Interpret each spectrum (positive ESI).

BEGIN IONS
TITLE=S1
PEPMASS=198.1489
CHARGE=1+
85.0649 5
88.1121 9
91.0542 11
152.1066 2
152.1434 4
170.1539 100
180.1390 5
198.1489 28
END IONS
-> Composition C11H20NO2+; not identified further. RT 4.8 min.
Fragment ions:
  85.0649: C5H9O+ (C6H11NO lost)
  88.1121: C5H14N+ (C6H6O2 lost)
  91.0542: C7H7+ (C4H13NO2 lost)
  152.1434: C10H18N+ (CH2O2 lost)
  170.1539: C10H20NO+ (CO lost)
  180.1390: C11H18NO+ (H2O lost)
  198.1489: C11H20NO2+ precursor

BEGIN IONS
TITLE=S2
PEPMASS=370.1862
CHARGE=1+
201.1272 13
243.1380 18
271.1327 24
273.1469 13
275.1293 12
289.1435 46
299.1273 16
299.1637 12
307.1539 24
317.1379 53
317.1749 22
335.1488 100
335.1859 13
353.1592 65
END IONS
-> Composition C18H28NO7+; not identified further. RT 4.8 min.
Fragment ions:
  201.1272: C14H17O+ (C4H11NO6 lost)
  243.1380: C16H19O2+ (C2H9NO5 lost)
  271.1327: C17H19O3+ (CH9NO4 lost)
  289.1435: C17H21O4+ (CH7NO3 lost)
  299.1273: C18H19O4+ (H9NO3 lost)
  307.1539: C17H23O5+ (CH5NO2 lost)
  317.1379: C18H21O5+ (2 H2O + NH3 lost)
  335.1488: C18H23O6+ (H2O + NH3 lost)
  353.1592: C18H25O7+ (NH3 lost)

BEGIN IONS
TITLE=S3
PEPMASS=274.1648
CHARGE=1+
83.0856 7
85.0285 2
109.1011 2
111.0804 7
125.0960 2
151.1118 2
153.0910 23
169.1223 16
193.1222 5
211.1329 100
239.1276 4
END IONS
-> Composition C13H24NO5+; not identified further. RT 4.5 min.
Fragment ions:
  83.0856: C6H11+ (C7H13NO5 lost)
  111.0804: C7H11O+ (C6H13NO4 lost)
  153.0910: C9H13O2+ (C4H11NO3 lost)
  169.1223: C10H17O2+ (C3H7NO3 lost)
  193.1222: C12H17O2+ (CH7NO3 lost)
  211.1329: C12H19O3+ (CH5NO2 lost)

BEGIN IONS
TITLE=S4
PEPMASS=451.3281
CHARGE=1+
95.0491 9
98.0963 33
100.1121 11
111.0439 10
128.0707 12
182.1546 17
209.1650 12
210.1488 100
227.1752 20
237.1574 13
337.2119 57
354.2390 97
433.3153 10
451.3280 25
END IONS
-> Likely formula C24H42N4O4 ([M+H]+, ion C24H43N4O4+). Class: Lactams. RT 4.8 min.
Possible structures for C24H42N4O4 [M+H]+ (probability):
  O=C1CCCCC(=O)NCCCCCCNC(=O)CCCCC(=O)NCCCCC=CN1 (in silico) (0.15)
  none of these (0.85)
Fragment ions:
  95.0491: C6H7O+
  98.0963: C6H12N+
  100.1121: C6H14N+
  111.0439: C6H7O2+
  128.0707: C6H10NO2+
  182.1546: C11H20NO+
  209.1650: C12H21N2O+
  210.1488: C12H20NO2+
  227.1752: C12H23N2O2+
  337.2119: C18H29N2O4+ (C6H14N2 lost)
  354.2390: C18H32N3O4+ (C6H11N lost)
  451.3280: C24H43N4O4+ precursor

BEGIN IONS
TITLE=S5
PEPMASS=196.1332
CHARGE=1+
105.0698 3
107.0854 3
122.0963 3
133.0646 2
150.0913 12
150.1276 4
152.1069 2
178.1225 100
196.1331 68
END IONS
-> Composition C11H18NO2+; not identified further. RT 4.8 min.
Fragment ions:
  150.0913: C9H12NO+ (C2H6O lost)
  150.1276: C10H16N+ (CH2O2 lost)
  178.1225: C11H16NO+ (H2O lost)
  196.1331: C11H18NO2+ precursor

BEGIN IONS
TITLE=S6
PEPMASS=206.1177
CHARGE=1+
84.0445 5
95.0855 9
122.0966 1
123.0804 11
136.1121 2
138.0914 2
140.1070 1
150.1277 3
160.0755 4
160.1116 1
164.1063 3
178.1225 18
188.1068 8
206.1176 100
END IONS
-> Composition C12H16NO2+; not identified further. RT 4.9 min.
Fragment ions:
  84.0445: C4H6NO+ (C8H10O lost)
  95.0855: C7H11+ (C5H5NO2 lost)
  122.0966: C8H12N+ (C4H4O2 lost)
  123.0804: C8H11O+ (C4H5NO lost)
  136.1121: C9H14N+ (C3H2O2 lost)
  138.0914: C8H12NO+ (C4H4O lost)
  140.1070: C8H14NO+ (C4H2O lost)
  150.1277: C10H16N+ (C2O2 lost)
  160.0755: C10H10NO+ (C2H6O lost)
  160.1116: C11H14N+ (CH2O2 lost)
  164.1063: C10H14NO+ (C2H2O lost)
  178.1225: C11H16NO+ (CO lost)
  188.1068: C12H14NO+ (H2O lost)
  206.1176: C12H16NO2+ precursor

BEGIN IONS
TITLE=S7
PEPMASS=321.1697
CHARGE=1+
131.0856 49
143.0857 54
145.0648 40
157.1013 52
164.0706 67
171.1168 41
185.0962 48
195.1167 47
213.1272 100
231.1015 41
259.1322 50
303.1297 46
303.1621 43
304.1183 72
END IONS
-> Composition C18H25O5+; not identified further. RT 4.6 min.
Fragment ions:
  131.0856: C10H11+ (C8H14O5 lost)
  143.0857: C11H11+ (C7H14O5 lost)
  145.0648: C10H9O+ (C8H16O4 lost)
  157.1013: C12H13+ (C6H12O5 lost)
  171.1168: C13H15+ (C5H10O5 lost)
  185.0962: C13H13O+ (C5H12O4 lost)
  195.1167: C15H15+ (C3H10O5 lost)
  213.1272: C15H17O+ (C3H8O4 lost)
  231.1015: C14H15O3+ (C4H10O2 lost)
  259.1322: C16H19O3+ (C2H6O2 lost)

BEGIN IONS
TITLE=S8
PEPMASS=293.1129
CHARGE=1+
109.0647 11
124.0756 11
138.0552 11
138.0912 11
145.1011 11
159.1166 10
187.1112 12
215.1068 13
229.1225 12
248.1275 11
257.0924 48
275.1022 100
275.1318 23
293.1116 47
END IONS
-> Formula only (level 4): C14H16N2O5, [M+H]+. RT 4.8 min.
Fragment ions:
  109.0647: C7H9O+ (C7H8N2O4 lost)
  124.0756: C7H10NO+ (C7H7NO4 lost)
  138.0552: C7H8NO2+ (C7H9NO3 lost)
  138.0912: C8H12NO+ (C6H5NO4 lost)
  159.1166: C12H15+ (C2H2N2O5 lost)
  187.1112: C13H15O+ (CH2N2O4 lost)
  257.0924: C14H13N2O3+ (2 H2O lost)
  275.1022: C14H15N2O4+ (H2O lost)
  293.1116: C14H17N2O5+ precursor

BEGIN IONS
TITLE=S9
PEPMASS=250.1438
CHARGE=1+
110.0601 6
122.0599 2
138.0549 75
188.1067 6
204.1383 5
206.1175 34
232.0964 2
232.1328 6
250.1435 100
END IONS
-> Composition C14H20NO3+; not identified further. RT 4.8 min.
Fragment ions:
  110.0601: C6H8NO+ (C8H12O2 lost)
  138.0549: C7H8NO2+ (C7H12O lost)
  188.1067: C12H14NO+ (C2H6O2 lost)
  204.1383: C13H18NO+ (CH2O2 lost)
  206.1175: C12H16NO2+ (C2H4O lost)
  232.1328: C14H18NO2+ (H2O lost)
  250.1435: C14H20NO3+ precursor

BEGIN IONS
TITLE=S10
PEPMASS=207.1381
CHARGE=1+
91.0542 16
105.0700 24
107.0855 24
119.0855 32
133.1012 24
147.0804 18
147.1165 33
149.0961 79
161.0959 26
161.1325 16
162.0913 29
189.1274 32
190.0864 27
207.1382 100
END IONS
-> Likely formula C13H18O2 ([M+H]+, ion C13H19O2+). RT 4.6 min.
Possible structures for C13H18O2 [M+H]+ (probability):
  4-Oxo-b-ionone, CC(=O)C=CC1=C(C)C(=O)CCC1(C)C (0.07)
  CC1=CCC2(O1)C(C)=CC(=O)CC2(C)C (0.06)
  3,5,5-trimethyl-4-[(E)-3-oxobut-1-enyl]cyclohex-3-en-1-one, CC(=O)C=CC1=C(C)CC(=O)CC1(C)C (0.05)
  none of these (0.82)
Fragment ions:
  91.0542: C7H7+ (C6H12O2 lost)
  105.0700: C8H9+ (C5H10O2 lost)
  107.0855: C8H11+ (C5H8O2 lost)
  119.0855: C9H11+ (C4H8O2 lost)
  147.0804: C10H11O+ (C3H8O lost)
  147.1165: C11H15+ (C2H4O2 lost)
  149.0961: C10H13O+ (C3H6O lost)
  161.0959: C11H13O+ (C2H6O lost)
  161.1325: C12H17+ (CH2O2 lost)
  189.1274: C13H17O+ (H2O lost)
  207.1382: C13H19O2+ precursor

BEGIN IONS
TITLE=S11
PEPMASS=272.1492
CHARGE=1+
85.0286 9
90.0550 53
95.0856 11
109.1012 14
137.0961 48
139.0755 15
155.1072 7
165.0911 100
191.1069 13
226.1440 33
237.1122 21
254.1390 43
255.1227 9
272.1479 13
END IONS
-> Composition C13H22NO5+; not identified further. RT 4.7 min.
Fragment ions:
  85.0286: C4H5O2+ (C9H17NO3 lost)
  90.0550: C3H8NO2+ (C10H14O3 lost)
  95.0856: C7H11+ (C6H11NO5 lost)
  109.1012: C8H13+ (C5H9NO5 lost)
  137.0961: C9H13O+ (C4H9NO4 lost)
  139.0755: C8H11O2+ (C5H11NO3 lost)
  155.1072: C9H15O2+ (C4H7NO3 lost)
  165.0911: C10H13O2+ (C3H9NO3 lost)
  191.1069: C12H15O2+ (CH7NO3 lost)
  226.1440: C12H20NO3+ (CH2O2 lost)
  237.1122: C13H17O4+ (H2O + NH3 lost)
  254.1390: C13H20NO4+ (H2O lost)
  255.1227: C13H19O5+ (NH3 lost)
  272.1479: C13H22NO5+ precursor

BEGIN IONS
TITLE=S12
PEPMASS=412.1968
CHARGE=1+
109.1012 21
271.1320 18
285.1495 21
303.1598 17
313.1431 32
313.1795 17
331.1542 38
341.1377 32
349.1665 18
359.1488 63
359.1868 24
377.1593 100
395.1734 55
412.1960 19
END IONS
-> Likely formula C20H26O8 ([M+NH4]+, ion C20H30NO8+). RT 4.8 min.
Fragment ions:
  109.1012: C8H13+
  271.1320: C17H19O3+ (C3H11NO5 lost)
  303.1598: C18H23O4+ (C2H7NO4 lost)
  313.1431: C19H21O4+ (CH9NO4 lost)
  331.1542: C19H23O5+ (CH7NO3 lost)
  341.1377: C20H21O5+ (H9NO3 lost)
  359.1488: C20H23O6+ (2 H2O + NH3 lost)
  377.1593: C20H25O7+ (H2O + NH3 lost)
  412.1960: C20H30NO8+ precursor

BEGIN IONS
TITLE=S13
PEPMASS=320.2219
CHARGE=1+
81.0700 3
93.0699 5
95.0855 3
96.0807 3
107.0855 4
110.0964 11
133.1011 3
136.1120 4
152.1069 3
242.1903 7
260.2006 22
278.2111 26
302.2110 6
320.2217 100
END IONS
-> Composition C19H30NO3+; not identified further. RT 4.6 min.
Fragment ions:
  81.0700: C6H9+
  93.0699: C7H9+
  95.0855: C7H11+
  96.0807: C6H10N+
  107.0855: C8H11+
  110.0964: C7H12N+
  136.1120: C9H14N+ (C10H16O3 lost)
  152.1069: C9H14NO+ (C10H16O2 lost)
  242.1903: C17H24N+ (C2H6O3 lost)
  260.2006: C17H26NO+ (C2H4O2 lost)
  278.2111: C17H28NO2+ (C2H2O lost)
  302.2110: C19H28NO2+ (H2O lost)
  320.2217: C19H30NO3+ precursor

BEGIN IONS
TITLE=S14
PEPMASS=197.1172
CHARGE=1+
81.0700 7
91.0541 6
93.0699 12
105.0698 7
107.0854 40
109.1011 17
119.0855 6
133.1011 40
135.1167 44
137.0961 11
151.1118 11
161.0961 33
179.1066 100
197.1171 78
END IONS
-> Level 2: Loliolide | C11H16O3 | [M+H]+ | CC1(C)CC(O)CC2(C)OC(=O)C=C12. RT 4.6 min.
Fragment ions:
  81.0700: C6H9+ (C5H8O3 lost)
  91.0541: C7H7+ (C4H10O3 lost)
  93.0699: C7H9+ (C4H8O3 lost)
  105.0698: C8H9+ (C3H8O3 lost)
  107.0854: C8H11+ (C3H6O3 lost)
  109.1011: C8H13+ (C3H4O3 lost)
  119.0855: C9H11+ (C2H6O3 lost)
  135.1167: C10H15+ (CH2O3 lost)
  137.0961: C9H13O+ (C2H4O2 lost)
  151.1118: C10H15O+ (CH2O2 lost)
  161.0961: C11H13O+ (2 H2O lost)
  179.1066: C11H15O2+ (H2O lost)
  197.1171: C11H17O3+ precursor

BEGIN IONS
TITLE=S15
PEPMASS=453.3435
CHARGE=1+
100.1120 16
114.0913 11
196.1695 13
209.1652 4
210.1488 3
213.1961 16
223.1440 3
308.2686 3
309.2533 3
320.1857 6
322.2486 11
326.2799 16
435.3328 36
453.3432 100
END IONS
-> Likely formula C24H44N4O4 ([M+H]+, ion C24H45N4O4+). Class: Lactams. RT 4.6 min.
Possible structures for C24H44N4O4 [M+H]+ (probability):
  O=C1CCCCCNC(=O)CCCCCNC(=O)CCCCC(=O)NCCCCCCN1 (in silico) (0.09)
  O=C1CCCCC(=O)NCCCCCCNC(=O)CCCCC(=O)NCCCCCCN1 (0.08)
  O=C1CCCCCNC(=O)CCCCCNC(=O)CCCCCNC(=O)CCCCCN1 (0.06)
  none of these (0.77)
Fragment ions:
  100.1120: C6H14N+
  114.0913: C6H12NO+
  196.1695: C12H22NO+
  209.1652: C12H21N2O+
  210.1488: C12H20NO2+
  213.1961: C12H25N2O+
  223.1440: C12H19N2O2+
  308.2686: C18H34N3O+ (C6H11NO3 lost)
  309.2533: C18H33N2O2+ (C6H12N2O2 lost)
  322.2486: C18H32N3O2+ (C6H13NO2 lost)
  326.2799: C18H36N3O2+ (C6H9NO2 lost)
  435.3328: C24H43N4O3+ (H2O lost)
  453.3432: C24H45N4O4+ precursor

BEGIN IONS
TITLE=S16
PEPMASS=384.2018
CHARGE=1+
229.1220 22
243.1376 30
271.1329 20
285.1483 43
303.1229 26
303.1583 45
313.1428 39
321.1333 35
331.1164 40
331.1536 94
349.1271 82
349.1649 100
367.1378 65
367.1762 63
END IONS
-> Likely formula C19H26O7 ([M+NH4]+, ion C19H30NO7+). RT 4.6 min.
Fragment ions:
  243.1376: C16H19O2+ (C3H11NO5 lost)
  271.1329: C17H19O3+ (C2H11NO4 lost)
  285.1483: C18H21O3+ (CH9NO4 lost)
  303.1229: C17H19O5+ (C2H11NO2 lost)
  303.1583: C18H23O4+ (CH7NO3 lost)
  313.1428: C19H21O4+ (H9NO3 lost)
  321.1333: C17H21O6+ (C2H9NO lost)
  331.1536: C19H23O5+ (2 H2O + NH3 lost)
  349.1649: C19H25O6+ (H2O + NH3 lost)
  367.1762: C19H27O7+ (NH3 lost)

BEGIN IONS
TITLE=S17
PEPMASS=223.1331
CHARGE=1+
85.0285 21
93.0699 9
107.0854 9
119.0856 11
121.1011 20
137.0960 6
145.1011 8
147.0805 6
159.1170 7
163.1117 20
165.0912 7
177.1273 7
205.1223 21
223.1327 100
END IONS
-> Composition C13H19O3+; not identified further. RT 4.8 min.
Fragment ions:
  85.0285: C4H5O2+ (C9H14O lost)
  93.0699: C7H9+ (C6H10O3 lost)
  107.0854: C8H11+ (C5H8O3 lost)
  119.0856: C9H11+ (C4H8O3 lost)
  137.0960: C9H13O+ (C4H6O2 lost)
  147.0805: C10H11O+ (C3H8O2 lost)
  159.1170: C12H15+ (CH2O2 + H2O lost)
  163.1117: C11H15O+ (C2H4O2 lost)
  165.0912: C10H13O2+ (C3H6O lost)
  177.1273: C12H17O+ (CH2O2 lost)
  205.1223: C13H17O2+ (H2O lost)
  223.1327: C13H19O3+ precursor

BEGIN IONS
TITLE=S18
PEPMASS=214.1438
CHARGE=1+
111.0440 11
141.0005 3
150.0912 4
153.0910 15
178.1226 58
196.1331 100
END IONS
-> Likely formula C11H19NO3 ([M+H]+, ion C11H20NO3+). RT 4.8 min.
Fragment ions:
  111.0440: C6H7O2+ (C5H13NO lost)
  150.0912: C9H12NO+ (C2H8O2 lost)
  153.0910: C9H13O2+ (C2H7NO lost)
  178.1226: C11H16NO+ (2 H2O lost)
  196.1331: C11H18NO2+ (H2O lost)

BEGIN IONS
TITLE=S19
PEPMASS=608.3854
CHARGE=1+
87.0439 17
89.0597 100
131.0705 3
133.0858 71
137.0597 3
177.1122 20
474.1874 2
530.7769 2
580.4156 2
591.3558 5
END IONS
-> Formula C26H54O14, ion [M+NH4]+. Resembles HO-PEG13-OH (OCCOCCOCCOCCOCCOCCOCCOCCOCCOCCOCCOCCOCCO) but not peak for peak; possibly an isomer. RT 4.6 min.
Fragment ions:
  87.0439: C4H7O2+
  89.0597: C4H9O2+
  177.1122: C8H17O4+

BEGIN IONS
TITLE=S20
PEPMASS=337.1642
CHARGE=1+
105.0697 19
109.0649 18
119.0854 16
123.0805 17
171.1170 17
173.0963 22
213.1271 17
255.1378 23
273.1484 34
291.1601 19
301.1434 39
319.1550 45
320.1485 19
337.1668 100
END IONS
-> Unassigned. RT 4.8 min.

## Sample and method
Source given for the study: environmental samples
MS platform: Q Exactive
Extract: solid phase extraction (PPL), methanol
Method: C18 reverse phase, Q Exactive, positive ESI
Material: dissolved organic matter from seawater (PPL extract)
Dataset: Lab ETNP 2017 and 2018
